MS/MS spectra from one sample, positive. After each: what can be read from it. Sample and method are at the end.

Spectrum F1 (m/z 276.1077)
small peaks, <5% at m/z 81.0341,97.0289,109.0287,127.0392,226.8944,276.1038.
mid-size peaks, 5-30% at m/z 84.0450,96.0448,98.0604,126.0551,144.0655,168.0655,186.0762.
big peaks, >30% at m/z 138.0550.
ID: Composition C11H18NO7+; not identified further. It comes off at 246 s.
Peak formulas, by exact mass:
  186.0762 C8H12NO4+
  168.0655 C8H10NO3+
  144.0655 C6H10NO3+
  138.0550 C7H8NO2+
  126.0551 C6H8NO2+
  109.0287 C6H5O2+
  98.0604 C5H8NO+
  96.0448 C5H6NO+
  84.0450 C4H6NO+

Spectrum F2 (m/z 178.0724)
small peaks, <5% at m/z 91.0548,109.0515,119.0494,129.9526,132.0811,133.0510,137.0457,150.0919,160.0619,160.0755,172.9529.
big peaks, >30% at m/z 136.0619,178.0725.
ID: Likely formula C7H7N5O ([M+H]+, ion C7H8N5O+). It comes off at 258 s.
Peak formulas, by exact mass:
  178.0725 precursor
  160.0619 C7H6N5+
  136.0619 C5H6N5+
  133.0510 C6H5N4+

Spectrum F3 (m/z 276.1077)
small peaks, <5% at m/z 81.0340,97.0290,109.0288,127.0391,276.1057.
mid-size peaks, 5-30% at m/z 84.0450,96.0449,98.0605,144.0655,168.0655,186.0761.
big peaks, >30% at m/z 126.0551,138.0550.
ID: Composition C11H18NO7+; not identified further. It comes off at 221 s.
Peak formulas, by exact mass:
  276.1057 precursor
  186.0761 C8H12NO4+
  168.0655 C8H10NO3+
  144.0655 C6H10NO3+
  138.0550 C7H8NO2+
  126.0551 C6H8NO2+
  98.0605 C5H8NO+
  96.0449 C5H6NO+
  84.0450 C4H6NO+

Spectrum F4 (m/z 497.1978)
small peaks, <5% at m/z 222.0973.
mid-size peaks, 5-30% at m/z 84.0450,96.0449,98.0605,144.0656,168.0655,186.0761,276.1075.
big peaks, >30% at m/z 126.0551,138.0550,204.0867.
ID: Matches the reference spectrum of (NAG)(NAM)-None. Formula C19H32N2O13, ion [M+H]+, structure C(C)(=O)NC1C(OC2C(CO)OC(O)C(NC(C)=O)C2OC(C)C(=O)O)OC(CO)C(O)C1O. It comes off at 239 s.
Peak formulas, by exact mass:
  276.1075 C11H18NO7+ (piece *C1C(CO)OC(O)C(NC(C)=O)C1OC(C)C(=O)O)
  204.0867 C8H14NO5+ HexNAc oxonium
  186.0761 C8H12NO4+
  168.0655 C8H10NO3+
  144.0656 C6H10NO3+
  138.0550 C7H8NO2+
  126.0551 C6H8NO2+
  98.0605 C5H8NO+
  84.0450 C4H6NO+

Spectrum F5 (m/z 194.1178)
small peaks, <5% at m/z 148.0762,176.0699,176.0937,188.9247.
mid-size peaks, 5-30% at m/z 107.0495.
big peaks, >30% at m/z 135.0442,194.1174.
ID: Composition C11H16NO2+; not identified further. It comes off at 237 s.
Peak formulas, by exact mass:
  194.1174 precursor
  135.0442 C8H7O2+
  107.0495 C7H7O+

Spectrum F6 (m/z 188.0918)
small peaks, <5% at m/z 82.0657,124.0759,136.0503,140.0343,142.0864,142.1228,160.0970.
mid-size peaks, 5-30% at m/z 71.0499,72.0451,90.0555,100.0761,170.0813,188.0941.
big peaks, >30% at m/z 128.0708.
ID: Likely formula C8H13NO4 ([M+H]+, ion C8H14NO4+). It comes off at 196 s.
Peak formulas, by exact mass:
  188.0941 precursor
  170.0813 C8H12NO3+
  160.0970 C7H14NO3+
  140.0343 C6H6NO3+
  128.0708 C6H10NO2+
  100.0761 C5H10NO+
  90.0555 C3H8NO2+
  72.0451 C3H6NO+
  71.0499 C4H7O+

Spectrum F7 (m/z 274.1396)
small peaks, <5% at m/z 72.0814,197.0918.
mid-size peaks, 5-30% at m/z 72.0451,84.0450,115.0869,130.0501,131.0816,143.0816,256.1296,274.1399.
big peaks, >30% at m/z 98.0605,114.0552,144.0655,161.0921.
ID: Likely formula C11H19N3O5 ([M+H]+, ion C11H20N3O5+). It comes off at 286 s.
Structure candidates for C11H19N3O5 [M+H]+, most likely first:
  CNC(=O)CCC(NC(=O)CCNC(C)=O)C(=O)O (in silico): 0.13
  CC(=O)NC(C)C(=O)NC(C)C(=O)NC(C)C(=O)O: 0.12
  none of these: 0.75
Peak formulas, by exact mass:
  274.1399 precursor
  256.1296 C11H18N3O4+
  161.0921 C6H13N2O3+
  144.0655 C6H10NO3+
  143.0816 C6H11N2O2+
  131.0816 C5H11N2O2+
  130.0501 C5H8NO3+
  115.0869 C5H11N2O+
  114.0552 C5H8NO2+
  98.0605 C5H8NO+
  84.0450 C4H6NO+
  72.0451 C3H6NO+

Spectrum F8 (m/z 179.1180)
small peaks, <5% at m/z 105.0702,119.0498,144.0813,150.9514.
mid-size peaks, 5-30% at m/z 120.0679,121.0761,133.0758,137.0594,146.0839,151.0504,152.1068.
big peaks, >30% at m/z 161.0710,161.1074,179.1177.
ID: Composition C10H15N2O+; not identified further. It comes off at 280 s.
Peak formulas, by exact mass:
  179.1177 precursor
  161.1074 C10H13N2+
  152.1068 C9H14NO+
  146.0839 C9H10N2+•
  144.0813 C10H10N+
  133.0758 C8H9N2+
  121.0761 C7H9N2+
  119.0498 C8H7O+
  105.0702 C8H9+

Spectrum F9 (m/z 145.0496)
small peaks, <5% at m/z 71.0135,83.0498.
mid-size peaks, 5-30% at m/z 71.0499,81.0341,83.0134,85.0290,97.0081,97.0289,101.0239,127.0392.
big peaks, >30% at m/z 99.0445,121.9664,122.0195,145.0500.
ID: Composition C6H9O4+; not identified further. It comes off at 237 s.
Peak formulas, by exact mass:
  145.0500 precursor
  127.0392 C6H7O3+
  101.0239 C4H5O3+
  99.0445 C5H7O2+
  97.0289 C5H5O2+
  85.0290 C4H5O2+
  83.0134 C4H3O2+
  81.0341 C5H5O+
  71.0499 C4H7O+

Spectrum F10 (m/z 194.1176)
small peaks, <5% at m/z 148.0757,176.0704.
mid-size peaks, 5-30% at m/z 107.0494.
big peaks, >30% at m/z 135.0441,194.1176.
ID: Composition C11H16NO2+; not identified further. It comes off at 285 s.
Peak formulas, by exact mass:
  194.1176 precursor
  135.0441 C8H7O2+
  107.0494 C7H7O+

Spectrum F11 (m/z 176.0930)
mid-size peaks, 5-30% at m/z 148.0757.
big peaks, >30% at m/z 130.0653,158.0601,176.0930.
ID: Unknown. It comes off at 300 s.

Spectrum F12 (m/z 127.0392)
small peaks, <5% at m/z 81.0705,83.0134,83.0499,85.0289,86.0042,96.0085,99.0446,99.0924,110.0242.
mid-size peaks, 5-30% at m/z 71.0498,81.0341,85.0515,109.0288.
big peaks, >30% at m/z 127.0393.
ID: Composition C6H7O3+; not identified further. It comes off at 216 s.
Peak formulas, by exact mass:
  127.0393 precursor
  109.0288 C6H5O2+
  99.0446 C5H7O2+
  85.0289 C4H5O2+
  83.0499 C5H7O+
  81.0341 C5H5O+
  71.0498 C4H7O+

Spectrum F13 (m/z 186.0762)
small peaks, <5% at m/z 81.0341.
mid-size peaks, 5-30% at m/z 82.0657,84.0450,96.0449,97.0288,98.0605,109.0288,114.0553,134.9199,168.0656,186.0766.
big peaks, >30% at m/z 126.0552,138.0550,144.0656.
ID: Composition C8H12NO4+; not identified further. It comes off at 202 s.
Peak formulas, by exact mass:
  186.0766 precursor
  168.0656 C8H10NO3+
  144.0656 C6H10NO3+
  138.0550 C7H8NO2+
  126.0552 C6H8NO2+
  114.0553 C5H8NO2+
  109.0288 C6H5O2+
  98.0605 C5H8NO+
  97.0288 C5H5O2+
  96.0449 C5H6NO+
  84.0450 C4H6NO+
  82.0657 C5H8N+
  81.0341 C5H5O+

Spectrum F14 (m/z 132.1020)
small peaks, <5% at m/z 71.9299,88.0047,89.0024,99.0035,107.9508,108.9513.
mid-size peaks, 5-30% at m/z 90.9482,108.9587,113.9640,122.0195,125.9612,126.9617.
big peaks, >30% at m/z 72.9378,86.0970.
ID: Likely formula C6H13NO2 ([M+H]+, ion C6H14NO2+). It comes off at 278 s.
Structure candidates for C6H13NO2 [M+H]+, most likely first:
  Leucine, CC(C)CC(N)C(=O)O: 0.34
  Isoleucine, CCC(C)C(N)C(=O)O: 0.06
  none of these: 0.60
Peak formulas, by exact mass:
  86.0970 C5H12N+

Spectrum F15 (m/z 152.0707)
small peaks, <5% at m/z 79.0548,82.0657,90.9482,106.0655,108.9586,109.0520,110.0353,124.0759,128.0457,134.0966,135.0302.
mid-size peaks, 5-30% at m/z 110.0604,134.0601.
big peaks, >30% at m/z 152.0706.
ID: Composition C8H10NO2+; not identified further. It comes off at 189 s.
Peak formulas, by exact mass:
  152.0706 precursor
  134.0601 C8H8NO+
  124.0759 C7H10NO+
  110.0604 C6H8NO+
  109.0520 C6H7NO+•
  106.0655 C7H8N+
  82.0657 C5H8N+
  79.0548 C6H7+

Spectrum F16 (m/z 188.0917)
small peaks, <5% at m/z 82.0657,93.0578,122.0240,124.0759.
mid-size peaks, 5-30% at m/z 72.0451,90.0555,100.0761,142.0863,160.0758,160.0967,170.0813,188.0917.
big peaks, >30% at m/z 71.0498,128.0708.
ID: Likely formula C8H13NO4 ([M+H]+, ion C8H14NO4+). It comes off at 277 s.
Peak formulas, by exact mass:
  188.0917 precursor
  170.0813 C8H12NO3+
  160.0967 C7H14NO3+
  142.0863 C7H12NO2+
  128.0708 C6H10NO2+
  100.0761 C5H10NO+
  90.0555 C3H8NO2+
  72.0451 C3H6NO+
  71.0498 C4H7O+

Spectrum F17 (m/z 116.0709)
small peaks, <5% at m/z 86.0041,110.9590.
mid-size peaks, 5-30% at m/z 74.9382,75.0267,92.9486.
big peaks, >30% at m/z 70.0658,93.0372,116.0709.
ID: Likely formula C5H9NO2 ([M+H]+, ion C5H10NO2+). It comes off at 238 s.
Structure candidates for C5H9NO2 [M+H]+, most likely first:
  Proline, O=C(O)C1CCCN1: 0.40
  none of these: 0.60
Peak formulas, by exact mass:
  116.0709 precursor
  70.0658 C4H8N+

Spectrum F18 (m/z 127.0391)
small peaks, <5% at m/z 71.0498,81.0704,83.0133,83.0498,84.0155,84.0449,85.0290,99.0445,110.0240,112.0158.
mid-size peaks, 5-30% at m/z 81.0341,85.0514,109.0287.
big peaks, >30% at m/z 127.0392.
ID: Composition C6H7O3+; not identified further. It comes off at 265 s.
Peak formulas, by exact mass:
  127.0392 precursor
  112.0158 C5H4O3+•
  109.0287 C6H5O2+
  99.0445 C5H7O2+
  83.0498 C5H7O+
  81.0341 C5H5O+
  71.0498 C4H7O+

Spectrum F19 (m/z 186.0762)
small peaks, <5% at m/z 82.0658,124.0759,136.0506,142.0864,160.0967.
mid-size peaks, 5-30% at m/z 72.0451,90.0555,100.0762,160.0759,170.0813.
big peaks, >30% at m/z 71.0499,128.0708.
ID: Composition C8H12NO4+; not identified further. It comes off at 222 s.
Peak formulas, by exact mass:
  142.0864 C7H12NO2+
  128.0708 C6H10NO2+
  124.0759 C7H10NO+
  100.0762 C5H10NO+
  90.0555 C3H8NO2+
  72.0451 C3H6NO+
  71.0499 C4H7O+

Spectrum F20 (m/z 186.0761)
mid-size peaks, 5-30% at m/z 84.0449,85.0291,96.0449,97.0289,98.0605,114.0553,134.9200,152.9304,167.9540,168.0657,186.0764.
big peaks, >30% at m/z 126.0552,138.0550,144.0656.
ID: Composition C8H12NO4+; not identified further. It comes off at 250 s.
Peak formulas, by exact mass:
  186.0764 precursor
  168.0657 C8H10NO3+
  144.0656 C6H10NO3+
  138.0550 C7H8NO2+
  126.0552 C6H8NO2+
  114.0553 C5H8NO2+
  98.0605 C5H8NO+
  97.0289 C5H5O2+
  96.0449 C5H6NO+
  85.0291 C4H5O2+
  84.0449 C4H6NO+

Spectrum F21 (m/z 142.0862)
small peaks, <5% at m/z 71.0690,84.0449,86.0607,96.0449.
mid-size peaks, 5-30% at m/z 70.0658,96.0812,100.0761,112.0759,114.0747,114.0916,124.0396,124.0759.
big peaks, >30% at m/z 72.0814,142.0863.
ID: Composition C7H12NO2+; not identified further. It comes off at 298 s.
Peak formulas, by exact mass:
  142.0863 precursor
  124.0759 C7H10NO+
  114.0916 C6H12NO+
  112.0759 C6H10NO+
  100.0761 C5H10NO+
  96.0812 C6H10N+
  96.0449 C5H6NO+
  86.0607 C4H8NO+
  84.0449 C4H6NO+
  72.0814 C4H10N+
  70.0658 C4H8N+

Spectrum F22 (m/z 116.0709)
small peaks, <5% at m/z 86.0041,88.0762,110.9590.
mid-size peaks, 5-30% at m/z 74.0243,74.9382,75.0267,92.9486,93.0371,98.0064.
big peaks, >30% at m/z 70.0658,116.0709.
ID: Likely formula C5H9NO2 ([M+H]+, ion C5H10NO2+). It comes off at 214 s.
Structure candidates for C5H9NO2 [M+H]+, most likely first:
  Proline, O=C(O)C1CCCN1: 0.20
  none of these: 0.80
Peak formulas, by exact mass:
  116.0709 precursor
  74.0243 C2H4NO2+
  70.0658 C4H8N+

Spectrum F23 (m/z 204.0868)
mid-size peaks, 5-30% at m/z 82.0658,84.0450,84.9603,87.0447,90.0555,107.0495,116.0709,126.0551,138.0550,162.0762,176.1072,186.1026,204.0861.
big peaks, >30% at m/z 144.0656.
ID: Composition C8H14NO5+; not identified further. It comes off at 215 s.
Peak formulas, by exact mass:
  204.0861 precursor
  162.0762 C6H12NO4+
  144.0656 C6H10NO3+
  138.0550 C7H8NO2+
  126.0551 C6H8NO2+
  116.0709 C5H10NO2+
  107.0495 C7H7O+
  90.0555 C3H8NO2+
  87.0447 C4H7O2+
  84.0450 C4H6NO+
  82.0658 C5H8N+

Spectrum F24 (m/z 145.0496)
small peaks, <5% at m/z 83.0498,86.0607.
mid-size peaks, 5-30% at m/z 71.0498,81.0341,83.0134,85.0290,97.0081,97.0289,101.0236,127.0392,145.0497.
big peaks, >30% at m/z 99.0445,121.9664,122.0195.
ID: Composition C6H9O4+; not identified further. It comes off at 182 s.
Peak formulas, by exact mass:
  145.0497 precursor
  127.0392 C6H7O3+
  101.0236 C4H5O3+
  99.0445 C5H7O2+
  97.0289 C5H5O2+
  85.0290 C4H5O2+
  83.0134 C4H3O2+
  81.0341 C5H5O+
  71.0498 C4H7O+

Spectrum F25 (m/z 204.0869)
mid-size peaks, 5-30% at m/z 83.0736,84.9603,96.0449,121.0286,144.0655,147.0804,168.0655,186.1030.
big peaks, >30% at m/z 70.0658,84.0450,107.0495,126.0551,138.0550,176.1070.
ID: Composition C8H14NO5+; not identified further. It comes off at 240 s.
Peak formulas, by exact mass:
  168.0655 C8H10NO3+
  144.0655 C6H10NO3+
  138.0550 C7H8NO2+
  126.0551 C6H8NO2+
  121.0286 C7H5O2+
  107.0495 C7H7O+
  96.0449 C5H6NO+
  84.0450 C4H6NO+
  70.0658 C4H8N+

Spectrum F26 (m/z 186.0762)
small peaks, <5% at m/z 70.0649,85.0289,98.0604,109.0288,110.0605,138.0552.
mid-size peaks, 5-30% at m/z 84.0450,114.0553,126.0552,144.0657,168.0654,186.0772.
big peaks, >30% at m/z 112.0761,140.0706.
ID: Composition C8H12NO4+; not identified further. It comes off at 293 s.
Peak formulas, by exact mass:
  186.0772 precursor
  168.0654 C8H10NO3+
  144.0657 C6H10NO3+
  140.0706 C7H10NO2+
  126.0552 C6H8NO2+
  114.0553 C5H8NO2+
  112.0761 C6H10NO+
  85.0289 C4H5O2+
  84.0450 C4H6NO+

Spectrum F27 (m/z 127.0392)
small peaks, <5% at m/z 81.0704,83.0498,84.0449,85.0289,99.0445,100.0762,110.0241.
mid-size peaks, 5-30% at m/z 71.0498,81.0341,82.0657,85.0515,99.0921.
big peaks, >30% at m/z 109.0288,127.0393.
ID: Composition C6H7O3+; not identified further. It comes off at 240 s.
Peak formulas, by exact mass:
  127.0393 precursor
  109.0288 C6H5O2+
  99.0445 C5H7O2+
  85.0289 C4H5O2+
  83.0498 C5H7O+
  81.0341 C5H5O+
  71.0498 C4H7O+

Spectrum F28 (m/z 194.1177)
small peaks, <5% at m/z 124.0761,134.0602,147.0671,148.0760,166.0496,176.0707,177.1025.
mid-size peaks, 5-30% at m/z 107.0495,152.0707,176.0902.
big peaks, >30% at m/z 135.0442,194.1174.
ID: Composition C11H16NO2+; not identified further. It comes off at 213 s.
Structure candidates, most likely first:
  isoproterenol, CC(C)NCC(O)c1ccc(O)c(O)c1 as [M+H-H2O]+: 0.14
  2-phenyl-2-(propan-2-ylamino)acetic acid, CC(C)NC(C(=O)O)c1ccccc1 as [M+H]+: 0.06
  (4-carboxyphenyl)methyl-trimethylazanium, C[N+](C)(C)Cc1ccc(C(=O)O)cc1 as [M]+: 0.05
  2-phenyl-2-(propylamino)acetic acid, CCCNC(C(=O)O)c1ccccc1 as [M+H]+: 0.04
  none of these: 0.71
Peak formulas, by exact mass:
  194.1174 precursor
  152.0707 C8H10NO2+
  135.0442 C8H7O2+
  124.0761 C7H10NO+
  107.0495 C7H7O+

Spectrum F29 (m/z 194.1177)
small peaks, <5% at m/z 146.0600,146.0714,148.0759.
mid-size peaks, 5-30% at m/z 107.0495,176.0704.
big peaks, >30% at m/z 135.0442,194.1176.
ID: Composition C11H16NO2+; not identified further. It comes off at 261 s.
Peak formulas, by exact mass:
  194.1176 precursor
  135.0442 C8H7O2+
  107.0495 C7H7O+

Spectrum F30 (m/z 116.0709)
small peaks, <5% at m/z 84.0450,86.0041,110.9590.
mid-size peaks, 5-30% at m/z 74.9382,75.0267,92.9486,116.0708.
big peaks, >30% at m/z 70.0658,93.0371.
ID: Likely formula C5H9NO2 ([M+H]+, ion C5H10NO2+). It comes off at 263 s.
Structure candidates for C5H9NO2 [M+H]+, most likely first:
  Proline, O=C(O)C1CCCN1: 0.40
  none of these: 0.60
Peak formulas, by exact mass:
  116.0708 precursor
  84.0450 C4H6NO+
  70.0658 C4H8N+

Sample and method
Instrument: Q Exactive
Sample: medium: modified maltose-yeast extract-malt extract agar; run type: medium control
Project: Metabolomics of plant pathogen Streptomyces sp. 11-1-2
